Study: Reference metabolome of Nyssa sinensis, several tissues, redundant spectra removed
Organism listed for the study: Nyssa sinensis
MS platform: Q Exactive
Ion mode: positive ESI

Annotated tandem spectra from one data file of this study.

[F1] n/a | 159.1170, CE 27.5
**+++, over 50%** 131.086 [C10H11+ loss of C2H4] / 159.117 [C12H15+ precursor]
**++, 15 to 50%** 91.055 [C7H7+ loss of C5H8] / 105.070 [C8H9+ loss of C4H6] / 117.070 [C9H9+ loss of C3H6] / 129.070 [C10H9+ loss of C2H6] / 130.078 [C10H10+•] / 144.093 [C11H12+•]
**+, up to 15%** 119.086 [C9H11+ loss of C3H4] / 141.018
Annotation?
Composition C12H15+; not identified further. Confidence 1.00.

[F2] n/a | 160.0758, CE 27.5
**+++, over 50%** 160.076 [C10H10NO+ precursor]
**++, 15 to 50%** 115.055 [C9H7+ loss of CH3NO] / 132.045 [C8H6NO+ loss of C2H4] / 132.081 [C9H10N+ loss of CO] / 142.065 [C10H8N+ loss of H2O]
**+, up to 15%** 105.070 [C8H9+ loss of C2HNO] / 117.058 [C8H7N+•] / 118.066 [C8H8N+ loss of C2H2O] / 118.968 / 119.019
Best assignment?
Composition C10H10NO+; not identified further. Confidence 1.00.

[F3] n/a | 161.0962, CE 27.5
**+++, over 50%** 105.070 [C8H9+ loss of C3H4O] / 161.096 [C11H13O+ precursor]
**++, 15 to 50%** 91.055 [C7H7+ loss of C4H6O] / 119.086 [C9H11+ loss of C2H2O] / 133.101 [C10H13+ loss of CO] / 146.073 [C10H10O+•]
**+, up to 15%** 79.055 [C6H7+ loss of C5H6O] / 93.070 [C7H9+ loss of C4H4O] / 121.065 [C8H9O+ loss of C3H4] / 143.086 [C11H11+ loss of H2O]
What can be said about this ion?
Composition C11H13O+; not identified further. Confidence 1.00.

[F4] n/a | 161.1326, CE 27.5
**+++, over 50%** 91.055 [C7H7+ loss of C5H10] / 105.070 [C8H9+ loss of C4H8] / 119.086 [C9H11+ loss of C3H6] / 161.133 [C12H17+ precursor]
**++, 15 to 50%** 67.055 [C5H7+ loss of C7H10] / 79.055 [C6H7+ loss of C6H10] / 81.071 [C6H9+ loss of C6H8] / 93.071 [C7H9+ loss of C5H8] / 117.070 [C9H9+ loss of C3H8] / 133.102 [C10H13+ loss of C2H4]
Identity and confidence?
Composition C12H17+; not identified further. Confidence 0.99.

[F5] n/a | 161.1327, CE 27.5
**+++, over 50%** 91.055 [C7H7+ loss of C5H10] / 105.070 [C8H9+ loss of C4H8] / 119.086 [C9H11+ loss of C3H6] / 133.101 [C10H13+ loss of C2H4] / 161.133 [C12H17+ precursor]
**++, 15 to 50%** 67.055 [C5H7+ loss of C7H10] / 79.055 [C6H7+ loss of C6H10] / 81.071 [C6H9+ loss of C6H8] / 93.071 [C7H9+ loss of C5H8]
**+, up to 15%** 117.070 [C9H9+ loss of C3H8]
Best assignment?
Composition C12H17+; not identified further. Confidence 0.99.

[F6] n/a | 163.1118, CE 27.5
**+++, over 50%** 163.112 [C11H15O+ precursor]
**++, 15 to 50%** 107.086 [C8H11+ loss of C3H4O] / 135.044
**+, up to 15%** 79.055 [C6H7+ loss of C5H8O] / 89.039 [C7H5+ loss of C4H10O] / 93.070 [C7H9+ loss of C4H6O] / 107.050 [C7H7O+ loss of C4H8] / 121.065 [C8H9O+ loss of C3H6] / 121.101 [C9H13+ loss of C2H2O] / 145.101 [C11H13+ loss of H2O]
Which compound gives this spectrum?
Composition C11H15O+; not identified further. Confidence 1.00.

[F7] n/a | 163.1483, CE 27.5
**+++, over 50%** 107.086 [C8H11+ loss of C4H8] / 135.044 / 163.148 [C12H19+ precursor]
**++, 15 to 50%** 69.071 [C5H9+ loss of C7H10] / 79.055 [C6H7+ loss of C6H12] / 89.039 / 93.071 [C7H9+ loss of C5H10] / 107.050 / 117.034 / 121.102 [C9H13+ loss of C3H6]
Best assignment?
Composition C12H19+; not identified further. Confidence 1.00.

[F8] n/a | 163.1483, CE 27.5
**+++, over 50%** 107.086 [C8H11+ loss of C4H8] / 135.044 / 163.148 [C12H19+ precursor]
**++, 15 to 50%** 69.071 [C5H9+ loss of C7H10] / 79.055 [C6H7+ loss of C6H12] / 89.039 / 93.071 [C7H9+ loss of C5H10] / 107.050 / 117.034 / 121.102 [C9H13+ loss of C3H6]
Identity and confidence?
Composition C12H19+; not identified further. Confidence 1.00.

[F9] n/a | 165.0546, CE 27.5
**+++, over 50%** 119.049 [C8H7O+ loss of CH2O2] / 147.044 [C9H7O2+ loss of H2O]
**++, 15 to 50%** 91.055 [C7H7+ loss of C2H2O3]
**+, up to 15%** 65.039 [C5H5+ loss of C4H4O3] / 95.050 [C6H7O+ loss of C3H2O2] / 119.019 / 123.044 [C7H7O2+ loss of C2H2O] / 142.035
What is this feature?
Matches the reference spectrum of p-coumaric acid. Formula C9H8O3, ion [M+H]+, structure O=C(O)C=Cc1ccc(O)cc1. Ambiguous: 3-hydroxycinnamic acid (O=C(O)C=Cc1cccc(O)c1) fits too. (Cinnamic acids and derivatives)

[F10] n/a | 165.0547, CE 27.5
**+++, over 50%** 119.050 [C8H7O+ loss of CH2O2] / 147.044 [C9H7O2+ loss of H2O]
**++, 15 to 50%** 91.055 [C7H7+ loss of C2H2O3]
**+, up to 15%** 95.050 [C6H7O+ loss of C3H2O2] / 101.009 / 119.019 / 123.044 [C7H7O2+ loss of C2H2O] / 142.035 / 165.054 [C9H9O3+ precursor]
Identity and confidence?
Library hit: p-coumaric acid; C9H8O3; [M+H]+; O=C(O)C=Cc1ccc(O)cc1. Could also be 3-hydroxycinnamic acid (O=C(O)C=Cc1cccc(O)c1). (Phenylpropanoids and polyketides / Cinnamic acids and derivatives)

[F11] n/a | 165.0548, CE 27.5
**+++, over 50%** 165.055 [C9H9O3+ precursor]
**++, 15 to 50%** 79.055 [C6H7+ loss of C3H2O3]
**+, up to 15%** 53.039 [C4H5+ loss of C5H4O3] / 91.055 [C7H7+ loss of C2H2O3] / 94.042 [C6H6O+•] / 105.034 [C7H5O+ loss of C2H4O2] / 109.065 [C7H9O+ loss of C2O2] / 135.044 [C8H7O2+ loss of CH2O] / 137.060 [C8H9O2+ loss of CO] / 149.023
What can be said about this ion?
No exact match. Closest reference: 5,7-Dimethoxyphthalide, COc1cc2c(c(OC)c1)C(=O)OC2 ([M+H]+ 195.0652), shifted by -30.0106 (-CH2O). Likely C9H8O3, observed as [M+H]+. The scaffold is a hypothesis.

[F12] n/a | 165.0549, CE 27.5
**+++, over 50%** 165.055 [C9H9O3+ precursor]
**++, 15 to 50%** 79.055 [C6H7+ loss of C3H2O3]
**+, up to 15%** 91.055 [C7H7+ loss of C2H2O3] / 94.042 [C6H6O+•] / 105.034 [C7H5O+ loss of C2H4O2] / 109.065 [C7H9O+ loss of C2O2] / 133.029 [C8H5O2+ loss of CH4O] / 135.044 [C8H7O2+ loss of CH2O] / 137.060 [C8H9O2+ loss of CO] / 149.023
Best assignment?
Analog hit: 5,7-Dimethoxyphthalide | COc1cc2c(c(OC)c1)C(=O)OC2 | [M+H]+ | delta -30.0106 | -CH2O. Formula C9H8O3, [M+H]+. The link is tentative.

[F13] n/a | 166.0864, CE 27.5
**+++, over 50%** 120.081 [C8H10N+ loss of CH2O2]
**+, up to 15%** 93.071 [C7H9+ loss of C2H3NO2] / 103.055 [C8H7+ loss of CH5NO2] / 107.050 [C7H7O+ loss of C2H5NO] / 121.085 / 131.049 [C9H7O+ loss of H2O + NH3]
Identity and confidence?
Neutral formula C9H11NO2 ([M+H]+); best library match Phenylalanine, SMILES NC(Cc1ccccc1)C(=O)O. (Organic acids and derivatives > Carboxylic acids and derivatives)

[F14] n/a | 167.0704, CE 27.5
**+++, over 50%** 167.071 [C9H11O3+ precursor]
**++, 15 to 50%** 79.055 [C6H7+ loss of C3H4O3] / 91.055 [C7H7+ loss of C2H4O3] / 93.071 [C7H9+ loss of C2H2O3] / 95.050 [C6H7O+ loss of C3H4O2] / 123.044 [C7H7O2+ loss of C2H4O]
**+, up to 15%** 53.040 [C4H5+ loss of C5H6O3] / 107.050 [C7H7O+ loss of C2H4O2] / 121.065 [C8H9O+ loss of CH2O2] / 149.060 [C9H9O2+ loss of H2O]
Annotation?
C9H11O3+; most likely C9H10O3 as [M+H]+. No structure assigned. Confidence 0.79.

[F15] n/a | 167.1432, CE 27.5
**+++, over 50%** 107.086 [C8H11+ loss of C3H8O] / 109.102 [C8H13+ loss of C3H6O] / 121.102 [C9H13+ loss of C2H6O]
**++, 15 to 50%** 67.055 [C5H7+ loss of C6H12O] / 79.055 [C6H7+ loss of C5H12O] / 81.071 [C6H9+ loss of C5H10O] / 93.070 [C7H9+ loss of C4H10O] / 95.050 [C6H7O+ loss of C5H12] / 123.044 / 149.133 [C11H17+ loss of H2O]
Which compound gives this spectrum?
C11H19O+; most likely C11H18O as [M+H]+. No structure assigned. Confidence 0.96.
Ranked candidates for C11H18O [M+H]+: 2-(4-methylcyclohex-3-en-1-yl)but-3-en-2-ol, C=CC(C)(O)C1CC=C(C)CC1 25% | Nopol, CC1(C)C2CC=C(CCO)C1C2 5% | other 70%

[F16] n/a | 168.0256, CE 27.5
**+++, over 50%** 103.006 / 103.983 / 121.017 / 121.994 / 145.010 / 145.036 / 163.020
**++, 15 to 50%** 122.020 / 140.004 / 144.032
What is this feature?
Unassigned.

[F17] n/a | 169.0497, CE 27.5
**+++, over 50%** 67.055 [C5H7+ loss of C3H2O4] / 95.050 [C6H7O+ loss of C2H2O3] / 151.039 [C8H7O3+ loss of H2O] / 169.050 [C8H9O4+ precursor]
**++, 15 to 50%** 79.055 [C6H7+ loss of C2H2O4] / 107.050 [C7H7O+ loss of CH2O3] / 123.044 [C7H7O2+ loss of CH2O2]
**+, up to 15%** 81.071 [C6H9+ loss of C2O4] / 109.065 / 151.075
What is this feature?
Composition C8H9O4+; not identified further. Confidence 1.00.

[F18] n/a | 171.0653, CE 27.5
**+++, over 50%** 111.045 [C6H7O2+ loss of C2H4O2] / 139.039 [C7H7O3+ loss of CH4O]
**++, 15 to 50%** 65.039 [C5H5+ loss of C3H6O4]
**+, up to 15%** 68.998 [C3HO2+ loss of C5H10O2] / 81.034 [C5H5O+ loss of C3H6O3] / 83.050 [C5H7O+ loss of C3H4O3] / 93.034 [C6H5O+ loss of C2H6O3] / 109.029 [C6H5O2+ loss of C2H6O2] / 121.040 / 127.039 [C6H7O3+ loss of C2H4O]
What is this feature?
C8H11O4+; most likely C8H10O4 as [M+H]+. No structure assigned. Confidence 0.90.

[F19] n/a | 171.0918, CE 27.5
**+++, over 50%** 171.092 [C11H11N2+ precursor]
**++, 15 to 50%** 144.081 [C10H10N+ loss of HCN] / 154.065 [C11H8N+ loss of NH3]
**+, up to 15%** 72.045 / 89.072 / 107.013 / 109.029 / 118.066 [C8H8N+ loss of C3H3N] / 127.039 / 156.094
What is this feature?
C11H11N2+; most likely C11H10N2 as [M+H]+. No structure assigned. Confidence 0.95.
Ranked candidates for C11H10N2 [M+H]+: 3-Pyridin-4-ylaniline, Nc1cccc(-c2ccncc2)c1 5% | N'-naphthalen-1-ylmethanimidamide, NC=Nc1cccc2ccccc12 5% | other 90%

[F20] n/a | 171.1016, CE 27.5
**+++, over 50%** 111.081 [C7H11O+ loss of C2H4O2]
**+, up to 15%** 55.055 [C4H7+ loss of C5H8O3] / 81.034 [C5H5O+ loss of C4H10O2] / 81.071 [C6H9+ loss of C3H6O3] / 85.065 [C5H9O+ loss of C4H6O2] / 93.071 [C7H9+ loss of C2H6O3] / 107.086 [C8H11+ loss of CH2O2 + H2O] / 125.096 [C8H13O+ loss of CH2O2] / 153.091 [C9H13O2+ loss of H2O] / 171.102 [C9H15O3+ precursor]
What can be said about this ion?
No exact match. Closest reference: 3-hydroxy-4-decenoic acid, CCCCCC=CC(O)CC(=O)O ([M+H-H2O]+ 169.1223), shifted by +1.9793 (+O -CH2). That gives C9H15O3+. The link is tentative.

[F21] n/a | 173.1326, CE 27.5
**+++, over 50%** 131.086 [C10H11+ loss of C3H6] / 173.133 [C13H17+ precursor]
**++, 15 to 50%** 91.055 [C7H7+ loss of C6H10] / 105.070 [C8H9+ loss of C5H8] / 119.086 [C9H11+ loss of C4H6] / 129.070 [C10H9+ loss of C3H8] / 143.086 [C11H11+ loss of C2H6] / 145.101 [C11H13+ loss of C2H4] / 158.109 [C12H14+•]
**+, up to 15%** 117.070 [C9H9+ loss of C4H8]
Identity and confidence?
Composition C13H17+; not identified further. Confidence 1.00.

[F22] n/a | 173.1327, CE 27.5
**+++, over 50%** 131.086 [C10H11+ loss of C3H6] / 173.133 [C13H17+ precursor]
**++, 15 to 50%** 83.050 / 105.070 [C8H9+ loss of C5H8] / 111.045 / 115.055 [C9H7+ loss of C4H10] / 143.086 [C11H11+ loss of C2H6] / 145.101 [C11H13+ loss of C2H4] / 158.109 [C12H14+•]
**+, up to 15%** 55.055 [C4H7+ loss of C9H10]
What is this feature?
Composition C13H17+; not identified further. Confidence 1.00.

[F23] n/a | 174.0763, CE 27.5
**+++, over 50%** 97.029 [C5H5O2+ loss of C2H7NO2] / 174.077 [C7H12NO4+ precursor]
**++, 15 to 50%** 60.045 [C2H6NO+ loss of C5H6O3] / 84.045 [C4H6NO+ loss of C3H6O3] / 98.985 / 114.055 [C5H8NO2+ loss of C2H4O2]
**+, up to 15%** 57.034 [C3H5O+ loss of C4H7NO3] / 69.034 [C4H5O+ loss of C3H7NO3] / 85.029 [C4H5O2+ loss of C3H7NO2] / 96.045 [C5H6NO+ loss of C2H6O3]
What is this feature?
Composition C7H12NO4+; not identified further. Likely class: Organooxygen compounds. Confidence 1.00.

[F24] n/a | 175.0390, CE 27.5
**+++, over 50%** 91.055 [C7H7+ loss of C3O3] / 147.044 [C9H7O2+ loss of CO]
**++, 15 to 50%** 119.049 [C8H7O+ loss of C2O2] / 175.039 [C10H7O3+ precursor]
**+, up to 15%** 53.003 [C3HO+ loss of C7H6O2] / 65.039 / 98.985 / 103.055 [C8H7+ loss of C2O3]
Annotation?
Composition C10H7O3+; not identified further. Confidence 1.00.

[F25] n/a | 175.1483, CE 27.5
**+++, over 50%** 119.086 [C9H11+ loss of C4H8] / 133.101 [C10H13+ loss of C3H6] / 175.148 [C13H19+ precursor]
**++, 15 to 50%** 69.071 [C5H9+ loss of C8H10] / 81.071 [C6H9+ loss of C7H10] / 91.055 [C7H7+ loss of C6H12] / 98.985 / 105.070 [C8H9+ loss of C5H10]
**+, up to 15%** 95.086 [C7H11+ loss of C6H8] / 147.117 [C11H15+ loss of C2H4]
Which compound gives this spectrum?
Composition C13H19+; not identified further. Confidence 1.00.
Ranked candidates for C13H20O [M+H-H2O]+: 2,5,5-trimethyl-1,3,6,7-tetrahydronaphthalen-2-ol, CC1(O)CC=C2C(=CCCC2(C)C)C1 12% | CC1=CC2=CC(O)CC(C)(C)C2CC1 (in silico) 3% | other 85%

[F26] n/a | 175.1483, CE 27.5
**+++, over 50%** 119.086 [C9H11+ loss of C4H8] / 133.101 [C10H13+ loss of C3H6] / 175.148 [C13H19+ precursor]
**++, 15 to 50%** 69.071 [C5H9+ loss of C8H10] / 105.070 [C8H9+ loss of C5H10]
**+, up to 15%** 55.055 [C4H7+ loss of C9H12] / 81.071 [C6H9+ loss of C7H10] / 91.055 [C7H7+ loss of C6H12] / 145.101 [C11H13+ loss of C2H6] / 147.117 [C11H15+ loss of C2H4]
What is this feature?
Composition C13H19+; not identified further. Confidence 1.00.
Ranked candidates for C13H20O [M+H-H2O]+: 2,5,5-trimethyl-1,3,6,7-tetrahydronaphthalen-2-ol, CC1(O)CC=C2C(=CCCC2(C)C)C1 12% | CC1=CC2=CC(O)CC(C)(C)C2CC1 (in silico) 3% | other 85%

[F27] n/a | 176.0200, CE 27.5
**+++, over 50%** 85.011 [C4H5S+ loss of C2H5NOS] / 87.027 [C4H7S+ loss of C2H3NOS] / 96.045 [C5H6NO+ loss of CH4S2] / 112.022 [C5H6NS+ loss of CH4OS] / 176.020 [C6H10NOS2+ precursor]
**++, 15 to 50%** 53.040 / 55.055 / 61.012 [C2H5S+ loss of C4H5NOS] / 78.035 [C5H4N+ loss of CH6OS2] / 103.022 [C4H7OS+ loss of C2H3NS]
Identity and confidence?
Level 3: C6H9NOS2 | [M+H]+ | 1-Methylsulfinylbutenyl isothiocyante or isomer | CS(=O)C=CCCN=C=S. Compound class: Organosulfur compounds > Sulfoxides.

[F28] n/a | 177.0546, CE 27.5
**+++, over 50%** 109.029 [C6H5O2+ loss of C4H4O]
**++, 15 to 50%** 79.055 [C6H7+ loss of C4H2O3] / 103.055 [C8H7+ loss of C2H2O3] / 107.050 [C7H7O+ loss of C3H2O2] / 121.065 [C8H9O+ loss of C2O2] / 131.049 [C9H7O+ loss of CH2O2]
**+, up to 15%** 91.055 [C7H7+ loss of C3H2O3] / 93.070 [C7H9+ loss of C3O3] / 149.060 [C9H9O2+ loss of CO] / 177.055 [C10H9O3+ precursor]
Which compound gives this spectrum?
C10H9O3+; most likely C10H8O3 as [M+H]+. No structure assigned. Confidence 0.80.
Ranked candidates for C10H8O3 [M+H]+: 5-(furan-2-ylmethyl)furan-2-carbaldehyde, O=Cc1ccc(Cc2ccco2)o1 5% | 3-(furan-2-ylmethyl)furan-2-carbaldehyde, O=Cc1occc1Cc1ccco1 5% | other 90%

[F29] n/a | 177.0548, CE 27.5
**+++, over 50%** 109.029 [C6H5O2+ loss of C4H4O]
**++, 15 to 50%** 103.055 [C8H7+ loss of C2H2O3]
**+, up to 15%** 79.055 [C6H7+ loss of C4H2O3] / 81.034 [C5H5O+ loss of C5H4O2] / 91.055 [C7H7+ loss of C3H2O3] / 93.071 [C7H9+ loss of C3O3] / 107.050 [C7H7O+ loss of C3H2O2] / 121.065 [C8H9O+ loss of C2O2] / 131.049 [C9H7O+ loss of CH2O2] / 149.060 [C9H9O2+ loss of CO]
Identity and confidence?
Composition C10H9O3+; not identified further. Confidence 1.00.

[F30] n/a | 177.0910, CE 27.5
**+++, over 50%** 177.091 [C11H13O2+ precursor]
**+, up to 15%** 91.055 [C7H7+ loss of C4H6O2] / 109.029 [C6H5O2+ loss of C5H8] / 115.055 [C9H7+ loss of C2H6O2] / 116.062 [C9H8+•] / 117.070 [C9H9+ loss of C2H4O2] / 121.065 [C8H9O+ loss of C3H4O] / 133.065 [C9H9O+ loss of C2H4O] / 134.073 [C9H10O+•] / 162.068 [C10H10O2+•]
What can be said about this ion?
Composition C11H13O2+; not identified further. Confidence 1.00.

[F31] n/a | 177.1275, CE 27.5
**+++, over 50%** 79.055 [C6H7+ loss of C6H10O] / 91.055 [C7H7+ loss of C5H10O] / 93.071 [C7H9+ loss of C5H8O] / 107.086 [C8H11+ loss of C4H6O] / 177.128 [C12H17O+ precursor]
**++, 15 to 50%** 69.071 [C5H9+ loss of C7H8O] / 81.071 [C6H9+ loss of C6H8O] / 121.102 [C9H13+ loss of C3H4O] / 131.086 [C10H11+ loss of C2H6O] / 159.117 [C12H15+ loss of H2O]
Identity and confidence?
Composition C12H17O+; not identified further. Confidence 1.00.

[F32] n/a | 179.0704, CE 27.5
**+++, over 50%** 79.055 [C6H7+ loss of C4H4O3]
**++, 15 to 50%** 81.071 [C6H9+ loss of C4H2O3] / 91.055 [C7H7+ loss of C3H4O3] / 95.050 [C6H7O+ loss of C4H4O2] / 105.070 [C8H9+ loss of C2H2O3] / 109.065 [C7H9O+ loss of C3H2O2] / 111.081 / 133.065 [C9H9O+ loss of CH2O2] / 151.039 [C8H7O3+ loss of C2H4] / 179.070 [C10H11O3+ precursor]
Annotation?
Composition C10H11O3+; not identified further. Confidence 1.00.

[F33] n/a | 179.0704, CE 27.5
**+++, over 50%** 161.060 [C10H9O2+ loss of H2O] / 179.070 [C10H11O3+ precursor]
**++, 15 to 50%** 79.055 [C6H7+ loss of C4H4O3] / 91.055 [C7H7+ loss of C3H4O3] / 105.070 [C8H9+ loss of C2H2O3] / 119.050 [C8H7O+ loss of C2H4O2] / 133.065 [C9H9O+ loss of CH2O2] / 147.044 [C9H7O2+ loss of CH4O]
**+, up to 15%** 55.019 [C3H3O+ loss of C7H8O2] / 93.071 [C7H9+ loss of C3H2O3]
Annotation?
Composition C10H11O3+; not identified further. Confidence 1.00.

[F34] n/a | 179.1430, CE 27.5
**+++, over 50%** 67.055 [C5H7+ loss of C7H12O] / 79.055 [C6H7+ loss of C6H12O] / 81.071 [C6H9+ loss of C6H10O] / 91.055 [C7H7+ loss of C5H12O] / 95.086 [C7H11+ loss of C5H8O]
**++, 15 to 50%** 83.050 [C5H7O+ loss of C7H12] / 93.070 [C7H9+ loss of C5H10O] / 97.065 [C6H9O+ loss of C6H10] / 105.070 [C8H9+ loss of C4H10O] / 179.143 [C12H19O+ precursor]
What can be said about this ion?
Composition C12H19O+; not identified further. Confidence 1.00.

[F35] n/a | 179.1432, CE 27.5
**+++, over 50%** 81.071 [C6H9+ loss of C6H10O] / 95.086 [C7H11+ loss of C5H8O] / 119.086 [C9H11+ loss of C3H8O] / 161.133 [C12H17+ loss of H2O] / 179.143 [C12H19O+ precursor]
**++, 15 to 50%** 67.055 [C5H7+ loss of C7H12O] / 91.055 [C7H7+ loss of C5H12O] / 93.070 [C7H9+ loss of C5H10O] / 105.070 [C8H9+ loss of C4H10O] / 133.101 [C10H13+ loss of C2H6O]
Best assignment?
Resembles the [M+H-2H2O]+ spectrum of 12-Hydroxy lauric acid (O=C(O)CCCCCCCCCCCO, m/z 181.1587); the precursor differs by -H2. That gives C12H19O+.

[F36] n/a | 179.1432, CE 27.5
**+++, over 50%** 81.071 [C6H9+ loss of C6H10O] / 95.086 [C7H11+ loss of C5H8O] / 119.086 [C9H11+ loss of C3H8O] / 161.133 [C12H17+ loss of H2O] / 179.143 [C12H19O+ precursor]
**++, 15 to 50%** 67.055 [C5H7+ loss of C7H12O] / 91.055 [C7H7+ loss of C5H12O] / 93.070 [C7H9+ loss of C5H10O] / 105.070 [C8H9+ loss of C4H10O] / 135.117 [C10H15+ loss of C2H4O]
Best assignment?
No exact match. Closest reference: 12-Hydroxy lauric acid, O=C(O)CCCCCCCCCCCO ([M+H-2H2O]+ 181.1587), shifted by -2.0157 (-H2). Ion formula C12H19O+.

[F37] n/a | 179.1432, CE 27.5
**+++, over 50%** 81.071 [C6H9+ loss of C6H10O] / 91.055 [C7H7+ loss of C5H12O] / 95.086 [C7H11+ loss of C5H8O] / 105.070 [C8H9+ loss of C4H10O] / 119.050 / 119.086 [C9H11+ loss of C3H8O] / 147.044 / 161.133 [C12H17+ loss of H2O] / 179.143 [C12H19O+ precursor]
**++, 15 to 50%** 93.071 [C7H9+ loss of C5H10O]
What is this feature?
Composition C12H19O+; not identified further. Confidence 1.00.

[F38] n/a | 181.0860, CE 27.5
**+++, over 50%** 127.039 [C6H7O3+ loss of C4H6] / 181.086 [C10H13O3+ precursor]
**++, 15 to 50%** 79.055 [C6H7+ loss of C4H6O3] / 81.071 [C6H9+ loss of C4H4O3] / 91.055 [C7H7+ loss of C3H6O3] / 93.071 [C7H9+ loss of C3H4O3] / 98.976 / 107.050 [C7H7O+ loss of C3H6O2] / 121.065 [C8H9O+ loss of C2H4O2] / 153.055 [C8H9O3+ loss of C2H4]
What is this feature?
C10H13O3+; most likely C10H12O3 as [M+H]+. No structure assigned. Confidence 0.82.
